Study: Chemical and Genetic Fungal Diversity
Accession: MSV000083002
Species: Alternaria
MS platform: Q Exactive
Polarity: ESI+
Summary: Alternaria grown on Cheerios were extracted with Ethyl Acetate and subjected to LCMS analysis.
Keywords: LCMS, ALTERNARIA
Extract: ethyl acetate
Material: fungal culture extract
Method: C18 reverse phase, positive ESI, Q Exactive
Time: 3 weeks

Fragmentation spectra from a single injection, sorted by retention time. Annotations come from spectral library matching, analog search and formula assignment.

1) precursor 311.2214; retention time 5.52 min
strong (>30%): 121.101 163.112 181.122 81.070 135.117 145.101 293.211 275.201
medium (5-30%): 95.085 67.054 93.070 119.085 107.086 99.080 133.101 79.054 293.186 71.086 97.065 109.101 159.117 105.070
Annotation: The ion is C18H31O4+.

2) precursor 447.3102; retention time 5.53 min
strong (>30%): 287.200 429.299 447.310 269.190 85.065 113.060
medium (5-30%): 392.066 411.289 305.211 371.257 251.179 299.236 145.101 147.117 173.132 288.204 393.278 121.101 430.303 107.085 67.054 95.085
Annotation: The ion is C27H43O5+. Likely class: Steroids and steroid derivatives.

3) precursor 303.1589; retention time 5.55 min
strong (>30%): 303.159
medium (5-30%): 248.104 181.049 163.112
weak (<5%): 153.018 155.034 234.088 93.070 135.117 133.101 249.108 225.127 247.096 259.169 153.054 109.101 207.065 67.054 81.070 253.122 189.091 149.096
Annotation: The ion is C18H23O4+.

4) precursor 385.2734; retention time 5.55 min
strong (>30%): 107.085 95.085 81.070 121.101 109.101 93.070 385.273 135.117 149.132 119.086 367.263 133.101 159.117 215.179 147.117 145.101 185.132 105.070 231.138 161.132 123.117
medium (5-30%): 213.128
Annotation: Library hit: terpestacin; C25H38O4; [M+H-H2O]+; CC1=CCC2(C)C(=O)C(O)=C(C(C)CO)C2CC=C(C)C(O)CCC(C)=CCC1.

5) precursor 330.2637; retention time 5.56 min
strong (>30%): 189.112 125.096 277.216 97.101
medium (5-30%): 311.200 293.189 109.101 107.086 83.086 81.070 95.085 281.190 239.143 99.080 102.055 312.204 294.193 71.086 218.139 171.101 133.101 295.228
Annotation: Ion C18H36NO4+, likely [M+NH4]+ of C18H32O4; structure open.

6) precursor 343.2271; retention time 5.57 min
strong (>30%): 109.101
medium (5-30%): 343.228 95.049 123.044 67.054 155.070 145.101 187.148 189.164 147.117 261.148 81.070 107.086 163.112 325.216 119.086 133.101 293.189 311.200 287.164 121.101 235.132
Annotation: The ion is C22H31O3+. Likely class: Prenol lipids.

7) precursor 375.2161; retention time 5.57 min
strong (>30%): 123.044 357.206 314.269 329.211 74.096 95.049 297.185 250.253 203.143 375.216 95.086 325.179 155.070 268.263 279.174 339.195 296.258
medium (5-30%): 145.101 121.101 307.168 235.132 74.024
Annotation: Ion C22H31O5+, likely [M+H]+ of C22H30O5; structure open. Likely class: Prenol lipids.

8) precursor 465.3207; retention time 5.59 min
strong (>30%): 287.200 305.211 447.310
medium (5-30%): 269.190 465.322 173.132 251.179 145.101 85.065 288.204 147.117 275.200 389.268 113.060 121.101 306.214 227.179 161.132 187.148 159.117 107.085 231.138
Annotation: The ion is C27H45O6+.

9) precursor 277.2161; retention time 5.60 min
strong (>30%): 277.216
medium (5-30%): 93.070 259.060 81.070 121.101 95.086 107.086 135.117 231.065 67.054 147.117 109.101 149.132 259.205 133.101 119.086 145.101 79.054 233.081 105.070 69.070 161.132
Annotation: The ion is C18H29O2+. Likely class: Fatty Acyls.

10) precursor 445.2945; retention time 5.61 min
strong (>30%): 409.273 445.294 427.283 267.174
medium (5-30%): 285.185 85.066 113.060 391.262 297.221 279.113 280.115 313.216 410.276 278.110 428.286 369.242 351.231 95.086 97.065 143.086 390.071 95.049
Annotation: The ion is C27H41O5+.

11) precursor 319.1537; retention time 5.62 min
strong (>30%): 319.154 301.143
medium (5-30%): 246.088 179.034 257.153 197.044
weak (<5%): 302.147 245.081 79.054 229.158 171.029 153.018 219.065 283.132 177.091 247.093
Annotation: Ion C18H23O5+, likely [M+H]+ of C18H22O5; structure open.

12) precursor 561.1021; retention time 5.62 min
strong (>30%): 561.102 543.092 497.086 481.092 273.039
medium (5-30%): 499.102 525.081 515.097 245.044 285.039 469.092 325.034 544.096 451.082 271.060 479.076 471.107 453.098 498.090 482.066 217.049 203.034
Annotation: The ion is C29H21O12+.

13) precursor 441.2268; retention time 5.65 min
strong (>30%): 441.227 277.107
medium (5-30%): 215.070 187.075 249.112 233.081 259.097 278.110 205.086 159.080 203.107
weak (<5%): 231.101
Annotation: The ion is C26H33O6+.

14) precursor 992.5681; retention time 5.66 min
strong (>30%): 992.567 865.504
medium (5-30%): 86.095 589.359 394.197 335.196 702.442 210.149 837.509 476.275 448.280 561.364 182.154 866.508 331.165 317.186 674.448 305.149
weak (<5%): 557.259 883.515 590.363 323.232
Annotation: Unknown.

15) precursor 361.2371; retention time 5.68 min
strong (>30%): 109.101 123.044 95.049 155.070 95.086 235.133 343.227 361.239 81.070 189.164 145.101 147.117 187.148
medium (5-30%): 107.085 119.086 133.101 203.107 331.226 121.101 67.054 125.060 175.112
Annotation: The ion is C22H33O4+. Likely class: Prenol lipids.

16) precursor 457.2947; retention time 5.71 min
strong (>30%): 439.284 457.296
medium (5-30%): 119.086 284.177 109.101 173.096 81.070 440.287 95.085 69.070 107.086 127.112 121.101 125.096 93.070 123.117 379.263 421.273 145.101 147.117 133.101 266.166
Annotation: The ion is C28H41O5+.

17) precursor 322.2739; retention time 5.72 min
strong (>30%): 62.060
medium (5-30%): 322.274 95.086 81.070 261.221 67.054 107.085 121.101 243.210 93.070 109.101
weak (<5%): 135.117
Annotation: The ion is C20H36NO2+. Likely class: Organonitrogen compounds.

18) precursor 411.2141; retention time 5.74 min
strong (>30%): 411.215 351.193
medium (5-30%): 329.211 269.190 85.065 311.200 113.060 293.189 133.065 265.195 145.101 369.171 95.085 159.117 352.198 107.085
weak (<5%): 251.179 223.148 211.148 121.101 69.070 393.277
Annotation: Ion C23H32NaO5+, likely [M+Na]+ of C23H32O5; structure open.

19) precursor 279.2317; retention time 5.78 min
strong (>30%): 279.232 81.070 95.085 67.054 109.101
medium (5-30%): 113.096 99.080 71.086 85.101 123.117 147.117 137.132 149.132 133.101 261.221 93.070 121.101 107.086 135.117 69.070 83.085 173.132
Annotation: The ion is C18H31O2+.

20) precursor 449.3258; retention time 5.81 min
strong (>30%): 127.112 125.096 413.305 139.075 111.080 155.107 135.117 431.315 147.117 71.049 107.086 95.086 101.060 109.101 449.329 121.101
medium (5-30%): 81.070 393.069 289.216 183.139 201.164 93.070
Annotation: The ion is C27H45O5+.

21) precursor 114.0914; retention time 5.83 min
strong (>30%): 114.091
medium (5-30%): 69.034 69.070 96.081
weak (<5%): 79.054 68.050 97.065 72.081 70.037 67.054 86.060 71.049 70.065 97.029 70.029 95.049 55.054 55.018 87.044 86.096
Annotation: The ion is C6H12NO+.

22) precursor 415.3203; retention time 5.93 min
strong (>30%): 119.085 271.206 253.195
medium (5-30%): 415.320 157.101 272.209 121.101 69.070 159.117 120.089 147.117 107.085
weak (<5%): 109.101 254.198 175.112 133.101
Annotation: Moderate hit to diosgenin, CC1CCC2(OC1)OC1CC3C4CC=C5CC(O)CCC5(C)C4CCC3(C)C1C2C; C27H42O3 as [M+H]+. The formula is firmer than the structure.

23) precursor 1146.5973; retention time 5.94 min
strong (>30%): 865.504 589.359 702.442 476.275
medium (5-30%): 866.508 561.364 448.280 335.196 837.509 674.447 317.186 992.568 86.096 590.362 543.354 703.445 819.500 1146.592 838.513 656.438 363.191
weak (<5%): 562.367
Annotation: Not annotated.

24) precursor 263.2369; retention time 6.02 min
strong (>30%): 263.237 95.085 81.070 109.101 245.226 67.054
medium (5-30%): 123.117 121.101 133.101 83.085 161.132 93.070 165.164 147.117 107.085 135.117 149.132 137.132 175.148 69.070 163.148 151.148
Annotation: The ion is C18H31O+. Likely class: Fatty Acyls.

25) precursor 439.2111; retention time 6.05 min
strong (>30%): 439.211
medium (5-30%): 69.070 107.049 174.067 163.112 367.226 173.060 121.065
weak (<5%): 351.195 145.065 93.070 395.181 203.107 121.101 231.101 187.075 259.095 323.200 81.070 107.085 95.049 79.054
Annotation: Ion C26H31O6+, likely [M+H]+ of C26H30O6; structure open.
Candidates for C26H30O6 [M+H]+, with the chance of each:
- CCC(C)C=CC=CC=CC(=O)C=C(O)C1=C2CC3=C(COC(C)C3)C(=O)C2(C)OC1=O (in silico): 10%
- not listed: 90%
